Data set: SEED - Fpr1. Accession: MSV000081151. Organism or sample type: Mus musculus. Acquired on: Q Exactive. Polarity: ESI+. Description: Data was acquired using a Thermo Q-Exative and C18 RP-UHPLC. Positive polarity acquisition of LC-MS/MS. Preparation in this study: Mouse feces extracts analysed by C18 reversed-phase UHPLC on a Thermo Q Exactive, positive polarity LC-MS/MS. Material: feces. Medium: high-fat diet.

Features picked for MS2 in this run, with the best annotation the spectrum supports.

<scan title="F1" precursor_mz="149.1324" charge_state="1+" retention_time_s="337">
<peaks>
  <ion mz="149.1324" intensity="100" ion="C11H17+ precursor"/>
  <ion mz="140.9508" intensity="5"/>
  <ion mz="126.9720" intensity="7"/>
  <ion mz="122.0193" intensity="14"/>
  <ion mz="121.1012" intensity="14" ion="C9H13+ loss of C2H4"/>
  <ion mz="107.0855" intensity="39" ion="C8H11+ loss of C3H6"/>
  <ion mz="105.0335" intensity="21"/>
  <ion mz="95.0853" intensity="5" ion="C7H11+ loss of C4H6"/>
  <ion mz="93.0699" intensity="43" ion="C7H9+ loss of C4H8"/>
  <ion mz="81.0700" intensity="52" ion="C6H9+ loss of C5H8"/>
  <ion mz="79.0544" intensity="17" ion="C6H7+ loss of C5H10"/>
  <ion mz="69.0700" intensity="7" ion="C5H9+ loss of C6H8"/>
  <ion mz="67.9351" intensity="8"/>
  <ion mz="67.0545" intensity="31" ion="C5H7+ loss of C6H10"/>
</peaks>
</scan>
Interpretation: Composition C11H17+; not identified further.

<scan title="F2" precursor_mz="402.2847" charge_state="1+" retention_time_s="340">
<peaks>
  <ion mz="367.2483" intensity="19" ion="C21H35O5+ loss of H2O + NH3"/>
  <ion mz="294.2141" intensity="9"/>
  <ion mz="293.2106" intensity="100" ion="C18H29O3+ loss of C3H11NO3"/>
  <ion mz="275.1997" intensity="5" ion="C18H27O2+ loss of C3H13NO4"/>
  <ion mz="193.1222" intensity="4" ion="C12H17O2+"/>
  <ion mz="125.0962" intensity="3"/>
  <ion mz="99.0804" intensity="6" ion="C6H11O+"/>
  <ion mz="97.1012" intensity="3"/>
  <ion mz="95.0491" intensity="3"/>
  <ion mz="83.0856" intensity="3"/>
  <ion mz="81.0700" intensity="3"/>
  <ion mz="71.0858" intensity="10" ion="C5H11+"/>
  <ion mz="69.0701" intensity="3"/>
  <ion mz="67.0545" intensity="3"/>
</peaks>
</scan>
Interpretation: Likely formula C21H36O6 ([M+NH4]+, ion C21H40NO6+).

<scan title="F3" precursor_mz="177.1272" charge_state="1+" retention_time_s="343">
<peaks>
  <ion mz="177.1274" intensity="100" ion="C12H17O+ precursor"/>
  <ion mz="159.1169" intensity="38" ion="C12H15+ loss of H2O"/>
  <ion mz="149.1326" intensity="18" ion="C11H17+ loss of CO"/>
  <ion mz="133.1011" intensity="27" ion="C10H13+ loss of C2H4O"/>
  <ion mz="131.0854" intensity="15" ion="C10H11+ loss of C2H6O"/>
  <ion mz="119.0492" intensity="53" ion="C8H7O+ loss of C4H10"/>
  <ion mz="117.0702" intensity="15" ion="C9H9+ loss of C3H8O"/>
  <ion mz="107.0855" intensity="13" ion="C8H11+ loss of C4H6O"/>
  <ion mz="93.0699" intensity="29" ion="C7H9+ loss of C5H8O"/>
  <ion mz="91.0542" intensity="31" ion="C7H7+ loss of C5H10O"/>
  <ion mz="81.0700" intensity="22" ion="C6H9+ loss of C6H8O"/>
  <ion mz="79.0544" intensity="16" ion="C6H7+ loss of C6H10O"/>
  <ion mz="67.0544" intensity="11" ion="C5H7+ loss of C7H10O"/>
  <ion mz="58.0656" intensity="22"/>
</peaks>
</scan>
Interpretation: Composition C12H17O+; not identified further.

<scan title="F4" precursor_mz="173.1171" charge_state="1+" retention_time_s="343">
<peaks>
  <ion mz="173.1175" intensity="9" ion="C9H17O3+ precursor"/>
  <ion mz="150.0142" intensity="27"/>
  <ion mz="132.0036" intensity="6"/>
  <ion mz="130.0395" intensity="6"/>
  <ion mz="122.0193" intensity="16"/>
  <ion mz="119.0855" intensity="6" ion="C9H11+ loss of 3 H2O"/>
  <ion mz="110.1044" intensity="5"/>
  <ion mz="109.1012" intensity="100" ion="C8H13+ loss of CH2O2 + H2O"/>
  <ion mz="95.0856" intensity="5" ion="C7H11+ loss of C2H6O3"/>
  <ion mz="87.0441" intensity="19" ion="C4H7O2+ loss of C5H10O"/>
  <ion mz="83.0856" intensity="7" ion="C6H11+ loss of C3H6O3"/>
  <ion mz="81.0700" intensity="8" ion="C6H9+ loss of C3H8O3"/>
  <ion mz="67.0545" intensity="78" ion="C5H7+ loss of C4H10O3"/>
  <ion mz="59.0496" intensity="4" ion="C3H7O+ loss of C6H10O2"/>
</peaks>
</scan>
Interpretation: Composition C9H17O3+; not identified further.

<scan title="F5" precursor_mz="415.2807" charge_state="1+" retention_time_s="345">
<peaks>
  <ion mz="415.2817" intensity="100" ion="C24H40NaO4+ precursor"/>
  <ion mz="357.2787" intensity="13" ion="C24H37O2+ loss of H3NaO2"/>
  <ion mz="339.2692" intensity="1" ion="C24H35O+ loss of H5NaO3"/>
  <ion mz="215.1787" intensity="1" ion="C16H23+"/>
  <ion mz="175.1484" intensity="1" ion="C13H19+"/>
  <ion mz="161.1323" intensity="1" ion="C12H17+"/>
  <ion mz="149.1322" intensity="1" ion="C11H17+"/>
  <ion mz="147.1168" intensity="1" ion="C11H15+"/>
  <ion mz="135.1167" intensity="2" ion="C10H15+"/>
  <ion mz="121.1012" intensity="1" ion="C9H13+"/>
  <ion mz="119.0855" intensity="7" ion="C9H11+"/>
  <ion mz="109.1013" intensity="1" ion="C8H13+"/>
  <ion mz="107.0856" intensity="1" ion="C8H11+"/>
  <ion mz="81.0701" intensity="1"/>
</peaks>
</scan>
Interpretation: C24H40O4, [M+Na]+: ChenoDeoxyCholic acid or an isomer (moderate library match). CC(CCC(=O)O)C1CCC2C3C(O)CC4CC(O)CCC4(C)C3CCC12C Ambiguous: Deoxycholic acid (CC(CCC(=O)O)C1CCC2C3CCC4CC(O)CCC4(C)C3CC(O)C12C) fits too. Class: Steroids and steroid derivatives.

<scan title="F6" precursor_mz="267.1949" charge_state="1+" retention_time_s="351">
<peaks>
  <ion mz="249.1853" intensity="17" ion="C16H25O2+ loss of H2O"/>
  <ion mz="245.0462" intensity="7"/>
  <ion mz="186.1126" intensity="23"/>
  <ion mz="172.0965" intensity="16"/>
  <ion mz="151.1118" intensity="34" ion="C10H15O+ loss of C6H12O2"/>
  <ion mz="149.0960" intensity="19" ion="C10H13O+ loss of C6H14O2"/>
  <ion mz="133.1006" intensity="5" ion="C10H13+ loss of C6H14O3"/>
  <ion mz="101.0597" intensity="20" ion="C5H9O2+ loss of C11H18O"/>
  <ion mz="99.0804" intensity="78" ion="C6H11O+ loss of C10H16O2"/>
  <ion mz="95.0855" intensity="7" ion="C7H11+ loss of C9H16O3"/>
  <ion mz="93.0700" intensity="6" ion="C7H9+ loss of C9H18O3"/>
  <ion mz="87.0444" intensity="15" ion="C4H7O2+ loss of C12H20O"/>
  <ion mz="81.0702" intensity="6" ion="C6H9+ loss of C10H18O3"/>
  <ion mz="71.0858" intensity="100" ion="C5H11+ loss of C11H16O3"/>
</peaks>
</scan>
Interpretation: Composition C16H27O3+; not identified further.

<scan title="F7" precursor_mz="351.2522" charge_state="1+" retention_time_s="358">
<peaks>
  <ion mz="351.2513" intensity="100" ion="C21H35O4+ precursor"/>
  <ion mz="277.2159" intensity="29" ion="C18H29O2+ loss of C3H6O2"/>
  <ion mz="179.1430" intensity="84" ion="C12H19O+ loss of C9H16O3"/>
  <ion mz="151.1120" intensity="18" ion="C10H15O+"/>
  <ion mz="135.1167" intensity="27" ion="C10H15+"/>
  <ion mz="121.1013" intensity="30" ion="C9H13+"/>
  <ion mz="107.0856" intensity="26" ion="C8H11+"/>
  <ion mz="99.0805" intensity="34" ion="C6H11O+"/>
  <ion mz="95.0855" intensity="30" ion="C7H11+"/>
  <ion mz="93.0698" intensity="31" ion="C7H9+"/>
  <ion mz="91.0540" intensity="17" ion="C7H7+"/>
  <ion mz="81.0700" intensity="32" ion="C6H9+"/>
  <ion mz="79.0543" intensity="24" ion="C6H7+"/>
  <ion mz="71.0858" intensity="50" ion="C5H11+"/>
</peaks>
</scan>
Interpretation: Composition C21H35O4+; not identified further.

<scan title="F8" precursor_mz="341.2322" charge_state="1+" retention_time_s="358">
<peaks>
  <ion mz="323.2208" intensity="28" ion="C19H31O4+ loss of H2O"/>
  <ion mz="305.2107" intensity="34" ion="C19H29O3+ loss of 2 H2O"/>
  <ion mz="291.1947" intensity="90" ion="C18H27O3+ loss of CH6O2"/>
  <ion mz="273.1843" intensity="38" ion="C18H25O2+ loss of CH8O3"/>
  <ion mz="245.1898" intensity="25" ion="C17H25O+ loss of C2H8O4"/>
  <ion mz="165.0910" intensity="33" ion="C10H13O2+ loss of C9H20O3"/>
  <ion mz="137.0961" intensity="100" ion="C9H13O+"/>
  <ion mz="119.0857" intensity="30" ion="C9H11+"/>
  <ion mz="111.0804" intensity="83" ion="C7H11O+"/>
  <ion mz="109.1012" intensity="32" ion="C8H13+"/>
  <ion mz="99.0804" intensity="39" ion="C6H11O+"/>
  <ion mz="95.0855" intensity="47" ion="C7H11+"/>
  <ion mz="71.0858" intensity="41" ion="C5H11+"/>
  <ion mz="55.0183" intensity="29" ion="C3H3O+"/>
</peaks>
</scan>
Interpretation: Composition C19H33O5+; not identified further.

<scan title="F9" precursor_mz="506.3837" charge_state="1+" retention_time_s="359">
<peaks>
  <ion mz="471.3678" intensity="10"/>
  <ion mz="470.3633" intensity="76" ion="C30H48NO3+ loss of 2 H2O"/>
  <ion mz="423.4184" intensity="6"/>
  <ion mz="339.2682" intensity="43"/>
  <ion mz="321.2567" intensity="29"/>
  <ion mz="281.2798" intensity="5"/>
  <ion mz="215.1785" intensity="6" ion="C16H23+"/>
  <ion mz="140.0679" intensity="6"/>
  <ion mz="132.1019" intensity="100" ion="C6H14NO2+"/>
  <ion mz="109.1011" intensity="10" ion="C8H13+"/>
  <ion mz="107.0857" intensity="11" ion="C8H11+"/>
  <ion mz="95.0853" intensity="9" ion="C7H11+"/>
  <ion mz="92.9450" intensity="5"/>
  <ion mz="86.0965" intensity="63" ion="C5H12N+"/>
</peaks>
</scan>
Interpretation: Likely formula C30H51NO5 ([M+H]+, ion C30H52NO5+). Likely class: Steroids and steroid derivatives.
Structure candidates for C30H51NO5 [M+H]+, most likely first: leucinodeoxycholic acid, CC(C)CC(NC(=O)CCC(C)C1CCC2C3CCC4CC(O)CCC4(C)C3CC(O)C12C)C(=O)O 49% | Ile-DCA, CCC(C)C(NC(=O)CCC(C)C1CCC2C3CCC4CC(O)CCC4(C)C3CC(O)C12C)C(=O)O 11% | Leucine conjugated chenodeoxycholic acid, CC(C)CC(NC(=O)CCC(C)C1CCC2C3C(O)CC4CC(O)CCC4(C)C3CCC12C)C(=O)O 3% | something else 37%

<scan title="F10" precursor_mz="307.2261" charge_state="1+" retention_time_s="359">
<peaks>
  <ion mz="307.2265" intensity="46" ion="C19H31O3+ precursor"/>
  <ion mz="275.1992" intensity="96"/>
  <ion mz="267.0677" intensity="51"/>
  <ion mz="177.1274" intensity="39" ion="C12H17O+ loss of C7H14O2"/>
  <ion mz="151.1118" intensity="82" ion="C10H15O+ loss of C9H16O2"/>
  <ion mz="149.0960" intensity="78" ion="C10H13O+ loss of C9H18O2"/>
  <ion mz="125.0960" intensity="55" ion="C8H13O+ loss of C11H18O2"/>
  <ion mz="107.0853" intensity="53" ion="C8H11+"/>
  <ion mz="99.0804" intensity="66" ion="C6H11O+"/>
  <ion mz="97.1014" intensity="41" ion="C7H13+"/>
  <ion mz="95.0492" intensity="45" ion="C6H7O+"/>
  <ion mz="93.0699" intensity="52" ion="C7H9+"/>
  <ion mz="81.0700" intensity="48" ion="C6H9+"/>
  <ion mz="71.0857" intensity="100" ion="C5H11+"/>
</peaks>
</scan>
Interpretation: Composition C19H31O3+; not identified further.

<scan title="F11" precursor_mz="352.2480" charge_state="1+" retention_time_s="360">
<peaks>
  <ion mz="352.2488" intensity="100" ion="C20H34NO4+ precursor"/>
  <ion mz="334.2371" intensity="20" ion="C20H32NO3+ loss of H2O"/>
  <ion mz="310.2372" intensity="26" ion="C18H32NO3+ loss of C2H2O"/>
  <ion mz="293.2090" intensity="63"/>
  <ion mz="292.2265" intensity="79" ion="C18H30NO2+ loss of C2H4O2"/>
  <ion mz="275.1996" intensity="16" ion="C18H27O2+ loss of C2H7NO2"/>
  <ion mz="226.1438" intensity="21" ion="C12H20NO3+ loss of C8H14O"/>
  <ion mz="212.1646" intensity="22" ion="C12H22NO2+ loss of C8H12O2"/>
  <ion mz="208.1336" intensity="15" ion="C12H18NO2+ loss of C8H16O2"/>
  <ion mz="194.1538" intensity="16" ion="C12H20NO+ loss of C8H14O3"/>
  <ion mz="177.1274" intensity="26" ion="C12H17O+ loss of C8H17NO3"/>
  <ion mz="151.1118" intensity="54" ion="C10H15O+"/>
  <ion mz="99.0805" intensity="29" ion="C6H11O+"/>
  <ion mz="71.0858" intensity="38" ion="C5H11+"/>
</peaks>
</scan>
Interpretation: Composition C20H34NO4+; not identified further.

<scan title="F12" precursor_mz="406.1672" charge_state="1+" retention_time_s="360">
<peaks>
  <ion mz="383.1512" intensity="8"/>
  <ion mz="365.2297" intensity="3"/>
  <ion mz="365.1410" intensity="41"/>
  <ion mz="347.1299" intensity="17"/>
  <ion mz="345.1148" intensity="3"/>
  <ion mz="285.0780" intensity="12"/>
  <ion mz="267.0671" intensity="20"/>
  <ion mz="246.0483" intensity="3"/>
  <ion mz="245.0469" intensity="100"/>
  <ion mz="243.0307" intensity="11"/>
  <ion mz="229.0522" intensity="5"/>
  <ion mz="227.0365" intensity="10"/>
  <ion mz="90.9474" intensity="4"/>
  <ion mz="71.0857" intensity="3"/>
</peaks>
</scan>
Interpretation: No confident match or formula.

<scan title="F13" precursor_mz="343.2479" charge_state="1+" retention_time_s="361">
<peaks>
  <ion mz="293.2110" intensity="92" ion="C18H29O3+ loss of CH6O2"/>
  <ion mz="275.2003" intensity="40" ion="C18H27O2+ loss of CH8O3"/>
  <ion mz="179.1061" intensity="40" ion="C11H15O2+ loss of C8H20O3"/>
  <ion mz="173.1177" intensity="100" ion="C9H17O3+ loss of C10H18O2"/>
  <ion mz="155.1066" intensity="40" ion="C9H15O2+ loss of C10H20O3"/>
  <ion mz="151.1120" intensity="47" ion="C10H15O+ loss of C9H20O4"/>
  <ion mz="141.0912" intensity="54" ion="C8H13O2+"/>
  <ion mz="137.0960" intensity="48" ion="C9H13O+"/>
  <ion mz="133.1012" intensity="87" ion="C10H13+"/>
  <ion mz="109.1011" intensity="98" ion="C8H13+"/>
  <ion mz="95.0854" intensity="69" ion="C7H11+"/>
  <ion mz="83.0857" intensity="90" ion="C6H11+"/>
  <ion mz="81.0698" intensity="44" ion="C6H9+"/>
  <ion mz="67.0546" intensity="41" ion="C5H7+"/>
</peaks>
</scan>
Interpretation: Composition C19H35O5+; not identified further. This ion alone may not settle the call.

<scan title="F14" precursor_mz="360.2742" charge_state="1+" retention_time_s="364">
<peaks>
  <ion mz="293.2105" intensity="70" ion="C18H29O3+ loss of CH9NO2"/>
  <ion mz="275.2001" intensity="41" ion="C18H27O2+ loss of CH11NO3"/>
  <ion mz="179.1067" intensity="31" ion="C11H15O2+ loss of C8H23NO3"/>
  <ion mz="173.1173" intensity="59" ion="C9H17O3+ loss of C10H21NO2"/>
  <ion mz="151.1119" intensity="36" ion="C10H15O+"/>
  <ion mz="137.0963" intensity="40" ion="C9H13O+"/>
  <ion mz="133.1012" intensity="60" ion="C10H13+"/>
  <ion mz="125.0961" intensity="38" ion="C8H13O+"/>
  <ion mz="115.1118" intensity="39" ion="C7H15O+"/>
  <ion mz="109.1013" intensity="59" ion="C8H13+"/>
  <ion mz="95.0855" intensity="73" ion="C7H11+"/>
  <ion mz="83.0857" intensity="100" ion="C6H11+"/>
  <ion mz="81.0701" intensity="32" ion="C6H9+"/>
  <ion mz="67.0546" intensity="34" ion="C5H7+"/>
</peaks>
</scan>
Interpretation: Likely formula C19H34O5 ([M+NH4]+, ion C19H38NO5+).

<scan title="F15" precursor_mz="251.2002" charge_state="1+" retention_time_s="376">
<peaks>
  <ion mz="251.2006" intensity="21" ion="C16H27O2+ precursor"/>
  <ion mz="205.1945" intensity="19" ion="C15H25+ loss of CH2O2"/>
  <ion mz="141.0909" intensity="87" ion="C8H13O2+ loss of C8H14"/>
  <ion mz="135.1170" intensity="29" ion="C10H15+ loss of C6H12O2"/>
  <ion mz="133.0648" intensity="83" ion="C9H9O+ loss of C7H18O"/>
  <ion mz="121.1014" intensity="25" ion="C9H13+ loss of C7H14O2"/>
  <ion mz="109.1012" intensity="36" ion="C8H13+ loss of C8H14O2"/>
  <ion mz="107.0855" intensity="16" ion="C8H11+ loss of C8H16O2"/>
  <ion mz="99.0805" intensity="16" ion="C6H11O+ loss of C10H16O"/>
  <ion mz="95.0855" intensity="100" ion="C7H11+ loss of C9H16O2"/>
  <ion mz="93.0699" intensity="22" ion="C7H9+ loss of C9H18O2"/>
  <ion mz="81.0700" intensity="76" ion="C6H9+ loss of C10H18O2"/>
  <ion mz="71.0858" intensity="22" ion="C5H11+ loss of C11H16O2"/>
  <ion mz="67.0545" intensity="35" ion="C5H7+ loss of C11H20O2"/>
</peaks>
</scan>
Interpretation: Composition C16H27O2+; not identified further.

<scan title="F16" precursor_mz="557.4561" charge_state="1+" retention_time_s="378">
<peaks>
  <ion mz="557.4559" intensity="100" ion="C36H61O4+ precursor"/>
  <ion mz="539.4451" intensity="15" ion="C36H59O3+ loss of H2O"/>
  <ion mz="187.1483" intensity="16" ion="C14H19+"/>
  <ion mz="175.1481" intensity="21" ion="C13H19+"/>
  <ion mz="161.1320" intensity="22" ion="C12H17+"/>
  <ion mz="131.0854" intensity="15" ion="C10H11+"/>
  <ion mz="119.0854" intensity="31" ion="C9H11+"/>
  <ion mz="105.0700" intensity="19" ion="C8H9+"/>
  <ion mz="95.0856" intensity="27" ion="C7H11+"/>
  <ion mz="93.0698" intensity="17" ion="C7H9+"/>
  <ion mz="83.0856" intensity="15" ion="C6H11+"/>
  <ion mz="81.0699" intensity="42" ion="C6H9+"/>
  <ion mz="69.0702" intensity="23" ion="C5H9+"/>
  <ion mz="67.0545" intensity="26" ion="C5H7+"/>
</peaks>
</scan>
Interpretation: Composition C36H61O4+; not identified further. Likely class: Fatty Acyls.

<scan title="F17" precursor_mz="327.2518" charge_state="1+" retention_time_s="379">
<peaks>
  <ion mz="277.2161" intensity="50"/>
  <ion mz="185.1176" intensity="72"/>
  <ion mz="165.1275" intensity="55" ion="C11H17O+ loss of C8H18O3"/>
  <ion mz="147.1170" intensity="73" ion="C11H15+ loss of C8H20O4"/>
  <ion mz="139.1115" intensity="81" ion="C9H15O+ loss of C10H20O3"/>
  <ion mz="133.1012" intensity="81" ion="C10H13+ loss of C9H22O4"/>
  <ion mz="125.0961" intensity="54" ion="C8H13O+"/>
  <ion mz="121.1010" intensity="61" ion="C9H13+"/>
  <ion mz="109.1012" intensity="53" ion="C8H13+"/>
  <ion mz="107.0854" intensity="76" ion="C8H11+"/>
  <ion mz="95.0854" intensity="64" ion="C7H11+"/>
  <ion mz="93.0698" intensity="58" ion="C7H9+"/>
  <ion mz="81.0700" intensity="100" ion="C6H9+"/>
  <ion mz="67.0546" intensity="72" ion="C5H7+"/>
</peaks>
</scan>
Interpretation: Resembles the [M+H]+ spectrum of FA 18:1;O2 (m/z 315.2530); the precursor differs by +C. Likely C19H34O4, observed as [M+H]+. The formula is firmer than the structure.

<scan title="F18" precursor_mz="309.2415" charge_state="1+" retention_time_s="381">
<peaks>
  <ion mz="277.2157" intensity="100" ion="C18H29O2+ loss of CH4O"/>
  <ion mz="151.1118" intensity="50" ion="C10H15O+ loss of C9H18O2"/>
  <ion mz="135.1169" intensity="38" ion="C10H15+ loss of C9H18O3"/>
  <ion mz="125.0961" intensity="46" ion="C8H13O+ loss of C11H20O2"/>
  <ion mz="109.1012" intensity="37" ion="C8H13+"/>
  <ion mz="107.0855" intensity="54" ion="C8H11+"/>
  <ion mz="99.0804" intensity="85" ion="C6H11O+"/>
  <ion mz="97.1011" intensity="46" ion="C7H13+"/>
  <ion mz="95.0855" intensity="41" ion="C7H11+"/>
  <ion mz="93.0699" intensity="57" ion="C7H9+"/>
  <ion mz="81.0700" intensity="57" ion="C6H9+"/>
  <ion mz="79.0544" intensity="36" ion="C6H7+"/>
  <ion mz="71.0858" intensity="99" ion="C5H11+"/>
  <ion mz="67.0546" intensity="74" ion="C5H7+"/>
</peaks>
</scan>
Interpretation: Composition C19H33O3+; not identified further. Likely class: Fatty Acyls.

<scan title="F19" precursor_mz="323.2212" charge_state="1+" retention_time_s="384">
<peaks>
  <ion mz="323.2217" intensity="100" ion="C19H31O4+ precursor"/>
  <ion mz="305.2107" intensity="22" ion="C19H29O3+ loss of H2O"/>
  <ion mz="291.1954" intensity="37" ion="C18H27O3+ loss of CH4O"/>
  <ion mz="273.1849" intensity="11" ion="C18H25O2+ loss of CH6O2"/>
  <ion mz="193.1224" intensity="35" ion="C12H17O2+ loss of C7H14O2"/>
  <ion mz="121.1014" intensity="9" ion="C9H13+"/>
  <ion mz="107.0855" intensity="11" ion="C8H11+"/>
  <ion mz="95.0854" intensity="30" ion="C7H11+"/>
  <ion mz="93.0698" intensity="27" ion="C7H9+"/>
  <ion mz="85.0648" intensity="34" ion="C5H9O+"/>
  <ion mz="81.0700" intensity="21" ion="C6H9+"/>
  <ion mz="71.0858" intensity="22" ion="C5H11+"/>
  <ion mz="67.0547" intensity="9" ion="C5H7+"/>
  <ion mz="57.0703" intensity="32" ion="C4H9+"/>
</peaks>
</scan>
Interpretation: Composition C19H31O4+; not identified further.

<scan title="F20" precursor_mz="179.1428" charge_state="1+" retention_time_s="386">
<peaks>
  <ion mz="179.1428" intensity="100" ion="C12H19O+ precursor"/>
  <ion mz="161.1325" intensity="31" ion="C12H17+ loss of H2O"/>
  <ion mz="133.1012" intensity="35" ion="C10H13+ loss of C2H6O"/>
  <ion mz="119.0855" intensity="39" ion="C9H11+ loss of C3H8O"/>
  <ion mz="97.9913" intensity="39"/>
  <ion mz="97.0648" intensity="34" ion="C6H9O+ loss of C6H10"/>
  <ion mz="95.0854" intensity="81" ion="C7H11+ loss of C5H8O"/>
  <ion mz="93.0699" intensity="45" ion="C7H9+ loss of C5H10O"/>
  <ion mz="91.0542" intensity="53" ion="C7H7+ loss of C5H12O"/>
  <ion mz="83.0492" intensity="31" ion="C5H7O+ loss of C7H12"/>
  <ion mz="81.0700" intensity="83" ion="C6H9+ loss of C6H10O"/>
  <ion mz="79.0543" intensity="52" ion="C6H7+ loss of C6H12O"/>
  <ion mz="67.0545" intensity="67" ion="C5H7+ loss of C7H12O"/>
  <ion mz="56.9652" intensity="71"/>
</peaks>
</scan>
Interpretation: Composition C12H19O+; not identified further.

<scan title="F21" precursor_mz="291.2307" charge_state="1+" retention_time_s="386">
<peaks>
  <ion mz="291.2312" intensity="89" ion="C19H31O2+ precursor"/>
  <ion mz="227.0950" intensity="41"/>
  <ion mz="163.1482" intensity="32" ion="C12H19+ loss of C7H12O2"/>
  <ion mz="149.1324" intensity="41" ion="C11H17+ loss of C8H14O2"/>
  <ion mz="147.1165" intensity="38" ion="C11H15+ loss of C8H16O2"/>
  <ion mz="135.1165" intensity="55" ion="C10H15+ loss of C9H16O2"/>
  <ion mz="133.1013" intensity="35" ion="C10H13+ loss of C9H18O2"/>
  <ion mz="121.1008" intensity="49" ion="C9H13+ loss of C10H18O2"/>
  <ion mz="119.0855" intensity="34" ion="C9H11+ loss of C10H20O2"/>
  <ion mz="109.1011" intensity="38" ion="C8H13+ loss of C11H18O2"/>
  <ion mz="107.0853" intensity="82" ion="C8H11+ loss of C11H20O2"/>
  <ion mz="95.0853" intensity="37" ion="C7H11+ loss of C12H20O2"/>
  <ion mz="93.0698" intensity="100" ion="C7H9+ loss of C12H22O2"/>
  <ion mz="81.0700" intensity="50" ion="C6H9+"/>
</peaks>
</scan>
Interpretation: Composition C19H31O2+; not identified further. Likely class: Fatty Acyls.

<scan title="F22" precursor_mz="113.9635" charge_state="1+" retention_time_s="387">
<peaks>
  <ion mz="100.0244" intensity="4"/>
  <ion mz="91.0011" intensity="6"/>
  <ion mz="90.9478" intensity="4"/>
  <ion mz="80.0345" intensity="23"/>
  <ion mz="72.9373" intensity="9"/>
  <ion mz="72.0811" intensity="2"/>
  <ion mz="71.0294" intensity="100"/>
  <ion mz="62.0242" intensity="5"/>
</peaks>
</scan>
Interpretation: Unassigned.

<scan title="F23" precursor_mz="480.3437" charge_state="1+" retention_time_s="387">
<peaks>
  <ion mz="480.3450" intensity="39" ion="C24H51NO6P+ precursor"/>
  <ion mz="205.1225" intensity="14" ion="C13H17O2+"/>
  <ion mz="184.0730" intensity="19" ion="C5H15NO4P+"/>
  <ion mz="181.0261" intensity="12" ion="C5H10O5P+"/>
  <ion mz="166.0943" intensity="17"/>
  <ion mz="165.0911" intensity="100" ion="C10H13O2+"/>
  <ion mz="124.9997" intensity="22" ion="C2H6O4P+"/>
  <ion mz="123.1168" intensity="10" ion="C9H15+"/>
  <ion mz="109.1011" intensity="12" ion="C8H13+"/>
  <ion mz="104.1070" intensity="74" ion="C5H14NO+"/>
  <ion mz="95.0855" intensity="18" ion="C7H11+"/>
  <ion mz="86.0965" intensity="29" ion="C5H12N+"/>
  <ion mz="81.0700" intensity="16" ion="C6H9+"/>
  <ion mz="69.0701" intensity="16" ion="C5H9+"/>
</peaks>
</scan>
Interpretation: Likely formula C24H50NO6P ([M+H]+, ion C24H51NO6P+). Likely class: Glycerophospholipids.

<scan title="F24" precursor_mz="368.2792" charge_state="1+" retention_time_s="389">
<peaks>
  <ion mz="368.2775" intensity="59" ion="C21H38NO4+ precursor"/>
  <ion mz="308.2575" intensity="100" ion="C19H34NO2+ loss of C2H4O2"/>
  <ion mz="294.2430" intensity="43" ion="C18H32NO2+ loss of C3H6O2"/>
  <ion mz="291.2309" intensity="19" ion="C19H31O2+ loss of C2H7NO2"/>
  <ion mz="277.2149" intensity="25"/>
  <ion mz="276.2312" intensity="23" ion="C18H30NO+ loss of C3H8O3"/>
  <ion mz="196.1333" intensity="19" ion="C11H18NO2+ loss of C10H20O2"/>
  <ion mz="186.1488" intensity="38" ion="C10H20NO2+ loss of C11H18O2"/>
  <ion mz="154.1231" intensity="48" ion="C9H16NO+"/>
  <ion mz="151.1116" intensity="18" ion="C10H15O+"/>
  <ion mz="93.0697" intensity="24" ion="C7H9+"/>
  <ion mz="81.0700" intensity="19" ion="C6H9+"/>
  <ion mz="69.0701" intensity="18" ion="C5H9+"/>
  <ion mz="67.0545" intensity="20" ion="C5H7+"/>
</peaks>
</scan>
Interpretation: Composition C21H38NO4+; not identified further.

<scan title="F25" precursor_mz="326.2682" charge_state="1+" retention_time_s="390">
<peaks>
  <ion mz="277.2156" intensity="100" ion="C18H29O2+ loss of CH7NO"/>
  <ion mz="161.1324" intensity="23" ion="C12H17+ loss of C7H19NO3"/>
  <ion mz="151.1115" intensity="28" ion="C10H15O+ loss of C9H21NO2"/>
  <ion mz="149.1323" intensity="23" ion="C11H17+ loss of C8H19NO3"/>
  <ion mz="135.1168" intensity="24" ion="C10H15+ loss of C9H21NO3"/>
  <ion mz="133.1012" intensity="25" ion="C10H13+ loss of C9H23NO3"/>
  <ion mz="119.0854" intensity="26" ion="C9H11+"/>
  <ion mz="109.1012" intensity="38" ion="C8H13+"/>
  <ion mz="107.0857" intensity="32" ion="C8H11+"/>
  <ion mz="95.0854" intensity="46" ion="C7H11+"/>
  <ion mz="93.0700" intensity="58" ion="C7H9+"/>
  <ion mz="81.0701" intensity="57" ion="C6H9+"/>
  <ion mz="79.0543" intensity="28" ion="C6H7+"/>
  <ion mz="67.0544" intensity="47" ion="C5H7+"/>
</peaks>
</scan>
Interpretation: Composition C19H36NO3+; not identified further.

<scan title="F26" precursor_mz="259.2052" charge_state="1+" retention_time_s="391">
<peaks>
  <ion mz="259.2050" intensity="100" ion="C18H27O+ precursor"/>
  <ion mz="241.1949" intensity="42" ion="C18H25+ loss of H2O"/>
  <ion mz="199.1473" intensity="22" ion="C15H19+ loss of C3H8O"/>
  <ion mz="185.1327" intensity="23" ion="C14H17+ loss of C4H10O"/>
  <ion mz="175.1486" intensity="18" ion="C13H19+ loss of C5H8O"/>
  <ion mz="173.1325" intensity="23" ion="C13H17+ loss of C5H10O"/>
  <ion mz="171.1173" intensity="21" ion="C13H15+ loss of C5H12O"/>
  <ion mz="161.1327" intensity="43" ion="C12H17+ loss of C6H10O"/>
  <ion mz="157.1014" intensity="21" ion="C12H13+ loss of C6H14O"/>
  <ion mz="147.1173" intensity="25" ion="C11H15+ loss of C7H12O"/>
  <ion mz="143.0861" intensity="19" ion="C11H11+ loss of C7H16O"/>
  <ion mz="131.0854" intensity="18" ion="C10H11+ loss of C8H16O"/>
  <ion mz="119.0849" intensity="12" ion="C9H11+ loss of C9H16O"/>
  <ion mz="105.0700" intensity="38" ion="C8H9+ loss of C10H18O"/>
</peaks>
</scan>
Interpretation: Composition C18H27O+; not identified further. Likely class: Fatty Acyls.

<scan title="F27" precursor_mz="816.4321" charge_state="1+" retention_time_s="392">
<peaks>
  <ion mz="538.2697" intensity="6" ion="C33H36N3O4+"/>
  <ion mz="392.2037" intensity="4"/>
  <ion mz="391.2016" intensity="39" ion="C24H27N2O3+"/>
  <ion mz="374.2443" intensity="4"/>
  <ion mz="279.1692" intensity="13"/>
  <ion mz="279.1212" intensity="7"/>
  <ion mz="278.1170" intensity="100" ion="C18H16NO2+"/>
  <ion mz="261.1593" intensity="27" ion="C15H21N2O2+"/>
  <ion mz="250.1224" intensity="43" ion="C17H16NO+"/>
  <ion mz="233.1647" intensity="35" ion="C14H21N2O+"/>
  <ion mz="166.0865" intensity="4"/>
  <ion mz="131.0491" intensity="62" ion="C9H7O+"/>
  <ion mz="120.0807" intensity="35" ion="C8H10N+"/>
  <ion mz="86.0965" intensity="40" ion="C5H12N+"/>
</peaks>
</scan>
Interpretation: Likely formula C48H57N5O7 ([M+H]+, ion C48H58N5O7+). Likely class: Carboxylic acids and derivatives.
Structure candidates for C48H57N5O7 [M+H]+, most likely first: CC(C)CC(NC(=O)C(Cc1ccccc1)NC(=O)C(CC(C)C)NC(=O)C(Cc1ccccc1)NC(=O)C=Cc1ccccc1)C(=O)NC(Cc1ccccc1)C(=O)O (in silico) 18% | something else 82%

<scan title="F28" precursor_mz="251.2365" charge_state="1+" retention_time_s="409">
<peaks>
  <ion mz="251.2367" intensity="91" ion="C17H31O+ precursor"/>
  <ion mz="169.1586" intensity="100" ion="C11H21O+ loss of C6H10"/>
  <ion mz="153.1275" intensity="18" ion="C10H17O+ loss of C7H14"/>
  <ion mz="135.1167" intensity="16" ion="C10H15+ loss of C7H16O"/>
  <ion mz="121.1008" intensity="19" ion="C9H13+ loss of C8H18O"/>
  <ion mz="109.1012" intensity="40" ion="C8H13+ loss of C9H18O"/>
  <ion mz="95.0855" intensity="85" ion="C7H11+ loss of C10H20O"/>
  <ion mz="83.0855" intensity="16" ion="C6H11+ loss of C11H20O"/>
  <ion mz="81.0700" intensity="55" ion="C6H9+ loss of C11H22O"/>
  <ion mz="71.0859" intensity="21" ion="C5H11+ loss of C12H20O"/>
  <ion mz="69.0702" intensity="34" ion="C5H9+ loss of C12H22O"/>
  <ion mz="67.0546" intensity="31" ion="C5H7+ loss of C12H24O"/>
  <ion mz="57.0703" intensity="27" ion="C4H9+ loss of C13H22O"/>
  <ion mz="57.0339" intensity="29" ion="C3H5O+ loss of C14H26"/>
</peaks>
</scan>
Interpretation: Composition C17H31O+; not identified further. Likely class: Organooxygen compounds.

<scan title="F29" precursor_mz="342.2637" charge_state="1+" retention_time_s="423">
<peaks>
  <ion mz="307.2259" intensity="28" ion="C19H31O3+ loss of H2O + NH3"/>
  <ion mz="275.2002" intensity="66" ion="C18H27O2+ loss of CH9NO2"/>
  <ion mz="151.1118" intensity="100" ion="C10H15O+ loss of C9H21NO3"/>
  <ion mz="137.0961" intensity="28" ion="C9H13O+"/>
  <ion mz="133.1011" intensity="97" ion="C10H13+"/>
  <ion mz="125.0961" intensity="76" ion="C8H13O+"/>
  <ion mz="109.1012" intensity="51" ion="C8H13+"/>
  <ion mz="107.0856" intensity="34" ion="C8H11+"/>
  <ion mz="95.0854" intensity="37" ion="C7H11+"/>
  <ion mz="93.0699" intensity="31" ion="C7H9+"/>
  <ion mz="91.0543" intensity="24" ion="C7H7+"/>
  <ion mz="81.0700" intensity="45" ion="C6H9+"/>
  <ion mz="67.0546" intensity="31" ion="C5H7+"/>
  <ion mz="55.0547" intensity="26" ion="C4H7+"/>
</peaks>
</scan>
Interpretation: Composition C19H36NO4+; not identified further.

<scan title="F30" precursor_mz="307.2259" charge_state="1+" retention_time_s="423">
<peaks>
  <ion mz="307.2250" intensity="37" ion="C19H31O3+ precursor"/>
  <ion mz="275.2004" intensity="100" ion="C18H27O2+ loss of CH4O"/>
  <ion mz="219.1745" intensity="79" ion="C15H23O+ loss of C4H8O2"/>
  <ion mz="151.1119" intensity="43" ion="C10H15O+ loss of C9H16O2"/>
  <ion mz="137.0960" intensity="57" ion="C9H13O+ loss of C10H18O2"/>
  <ion mz="133.1012" intensity="51" ion="C10H13+ loss of C9H18O3"/>
  <ion mz="125.0961" intensity="75" ion="C8H13O+ loss of C11H18O2"/>
  <ion mz="123.0804" intensity="46" ion="C8H11O+ loss of C11H20O2"/>
  <ion mz="119.0854" intensity="38" ion="C9H11+ loss of C10H20O3"/>
  <ion mz="95.0855" intensity="59" ion="C7H11+"/>
  <ion mz="93.0697" intensity="40" ion="C7H9+"/>
  <ion mz="81.0700" intensity="67" ion="C6H9+"/>
  <ion mz="67.0546" intensity="40" ion="C5H7+"/>
  <ion mz="55.0184" intensity="36" ion="C3H3O+"/>
</peaks>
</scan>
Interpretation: Composition C19H31O3+; not identified further.

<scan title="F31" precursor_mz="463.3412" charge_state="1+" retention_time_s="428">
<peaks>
  <ion mz="445.3310" intensity="22" ion="C28H45O4+ loss of H2O"/>
  <ion mz="427.3209" intensity="13" ion="C28H43O3+ loss of 2 H2O"/>
  <ion mz="203.1068" intensity="10" ion="C13H15O2+"/>
  <ion mz="189.0907" intensity="11" ion="C12H13O2+"/>
  <ion mz="167.0702" intensity="100" ion="C9H11O3+"/>
  <ion mz="165.0910" intensity="11" ion="C10H13O2+"/>
  <ion mz="151.0753" intensity="26" ion="C9H11O2+"/>
  <ion mz="137.1326" intensity="13" ion="C10H17+"/>
  <ion mz="123.1165" intensity="13" ion="C9H15+"/>
  <ion mz="109.1010" intensity="18" ion="C8H13+"/>
  <ion mz="95.0855" intensity="14" ion="C7H11+"/>
  <ion mz="83.0858" intensity="9" ion="C6H11+"/>
  <ion mz="81.0700" intensity="19" ion="C6H9+"/>
  <ion mz="69.0703" intensity="9" ion="C5H9+"/>
</peaks>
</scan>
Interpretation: Composition C28H47O5+; not identified further.

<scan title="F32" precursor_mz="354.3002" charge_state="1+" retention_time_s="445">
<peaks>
  <ion mz="309.2403" intensity="19"/>
  <ion mz="308.8979" intensity="71"/>
  <ion mz="277.2155" intensity="100" ion="C18H29O2+ loss of C3H11NO"/>
  <ion mz="179.1429" intensity="82" ion="C12H19O+ loss of C9H21NO2"/>
  <ion mz="158.9645" intensity="11"/>
  <ion mz="135.1170" intensity="10" ion="C10H15+"/>
  <ion mz="107.9669" intensity="11"/>
  <ion mz="107.0857" intensity="11" ion="C8H11+"/>
  <ion mz="103.0754" intensity="35" ion="C5H11O2+"/>
  <ion mz="99.0805" intensity="31" ion="C6H11O+"/>
  <ion mz="90.9766" intensity="41"/>
  <ion mz="82.9449" intensity="26"/>
  <ion mz="80.9480" intensity="23"/>
  <ion mz="71.0858" intensity="22" ion="C5H11+"/>
</peaks>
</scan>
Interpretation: Composition C21H40NO3+; not identified further.

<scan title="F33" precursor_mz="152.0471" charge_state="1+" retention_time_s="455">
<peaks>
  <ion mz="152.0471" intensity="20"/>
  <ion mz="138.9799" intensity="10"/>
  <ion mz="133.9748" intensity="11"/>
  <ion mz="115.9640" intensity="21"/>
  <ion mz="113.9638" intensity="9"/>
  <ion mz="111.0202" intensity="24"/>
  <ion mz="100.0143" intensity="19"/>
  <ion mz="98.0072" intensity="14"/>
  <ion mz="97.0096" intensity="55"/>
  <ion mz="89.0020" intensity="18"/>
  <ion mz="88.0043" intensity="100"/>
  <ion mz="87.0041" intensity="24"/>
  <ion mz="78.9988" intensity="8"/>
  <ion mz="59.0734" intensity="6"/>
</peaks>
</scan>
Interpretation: Not annotated.
